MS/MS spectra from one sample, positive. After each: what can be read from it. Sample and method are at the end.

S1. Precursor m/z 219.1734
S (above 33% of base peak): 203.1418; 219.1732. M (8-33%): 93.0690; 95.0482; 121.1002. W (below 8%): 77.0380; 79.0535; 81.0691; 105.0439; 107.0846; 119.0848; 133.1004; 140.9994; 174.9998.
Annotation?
Composition C15H23O+; not identified further. tR 519 s.
Possible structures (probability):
  3,5-Di-tert-butyl-4-hydroxybenzyl alcohol, CC(C)(C)c1cc(CO)cc(C(C)(C)C)c1O as [M+H-H2O]+, p=0.19
  Muurolladie-3-One, CC1=CC2C(CC1=O)C(C)=CCC2C(C)C as [M+H]+, p=0.04
  not listed, p=0.77
Assigned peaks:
  77.0380 = C6H5+
  79.0535 = C6H7+
  81.0691 = C6H9+
  93.0690 = C7H9+
  95.0482 = C6H7O+
  107.0846 = C8H11+
  119.0848 = C9H11+
  121.1002 = C9H13+ loss of C6H10O
  133.1004 = C10H13+ loss of C5H10O
  203.1418 = C14H19O+ loss of CH4
  219.1732 = C15H23O+ (precursor)

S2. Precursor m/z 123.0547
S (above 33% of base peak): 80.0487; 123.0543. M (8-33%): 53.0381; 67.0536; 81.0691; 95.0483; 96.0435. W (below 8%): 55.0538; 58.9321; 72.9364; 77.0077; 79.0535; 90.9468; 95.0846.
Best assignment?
[M+H]+ of C6H6N2O. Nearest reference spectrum Nicotinamide, c1(C(N)=O)cccnc1; the fit is partial, so an isomer is as likely. Ambiguous: Isonicotinamide (NC(=O)c1ccncc1) fits too. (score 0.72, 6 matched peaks). tR 524 s.
Assigned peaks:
  53.0381 = C4H5+ loss of C2H2N2O
  80.0487 = C5H6N+ loss of HNCO
  96.0435 = C5H6NO+ loss of HCN
  123.0543 = C6H7N2O+ (precursor)

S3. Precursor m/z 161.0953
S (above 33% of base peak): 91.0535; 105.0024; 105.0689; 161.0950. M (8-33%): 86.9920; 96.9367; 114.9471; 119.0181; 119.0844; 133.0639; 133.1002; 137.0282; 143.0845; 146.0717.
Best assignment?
Composition C11H13O+; not identified further. tR 526 s.
Assigned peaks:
  91.0535 = C7H7+ loss of C4H6O
  105.0689 = C8H9+ loss of C3H4O
  119.0844 = C9H11+ loss of C2H2O
  133.0639 = C9H9O+ loss of C2H4
  133.1002 = C10H13+ loss of CO
  143.0845 = C11H11+ loss of H2O
  146.0717 = C10H10O+•
  161.0950 = C11H13O+ (precursor)

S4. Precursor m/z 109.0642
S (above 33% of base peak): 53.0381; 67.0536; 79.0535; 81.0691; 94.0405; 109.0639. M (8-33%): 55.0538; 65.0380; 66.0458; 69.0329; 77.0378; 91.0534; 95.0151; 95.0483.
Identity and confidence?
Composition C7H9O+; not identified further. tR 515 s.
Assigned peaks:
  53.0381 = C4H5+ loss of C3H4O
  55.0538 = C4H7+ loss of C3H2O
  65.0380 = C5H5+ loss of C2H4O
  67.0536 = C5H7+ loss of C2H2O
  69.0329 = C4H5O+ loss of C3H4
  77.0378 = C6H5+ loss of CH4O
  79.0535 = C6H7+ loss of CH2O
  81.0691 = C6H9+ loss of CO
  91.0534 = C7H7+ loss of H2O
  94.0405 = C6H6O+•
  95.0483 = C6H7O+ loss of CH2
  109.0639 = C7H9O+ (precursor)

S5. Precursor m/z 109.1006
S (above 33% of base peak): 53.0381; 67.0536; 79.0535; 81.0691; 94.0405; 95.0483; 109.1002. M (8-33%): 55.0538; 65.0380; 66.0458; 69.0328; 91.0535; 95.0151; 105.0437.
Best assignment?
Composition C8H13+; not identified further. May be an in-source fragment. tR 519 s.
Assigned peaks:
  53.0381 = C4H5+ loss of C4H8
  55.0538 = C4H7+ loss of C4H6
  65.0380 = C5H5+ loss of C3H8
  67.0536 = C5H7+ loss of C3H6
  79.0535 = C6H7+ loss of C2H6
  81.0691 = C6H9+ loss of C2H4
  109.1002 = C8H13+ (precursor)

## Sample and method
Instrument: Orbitrap Fusion Lumos
Method: C18 HSS T3, positive mode
Run type: blank
Project: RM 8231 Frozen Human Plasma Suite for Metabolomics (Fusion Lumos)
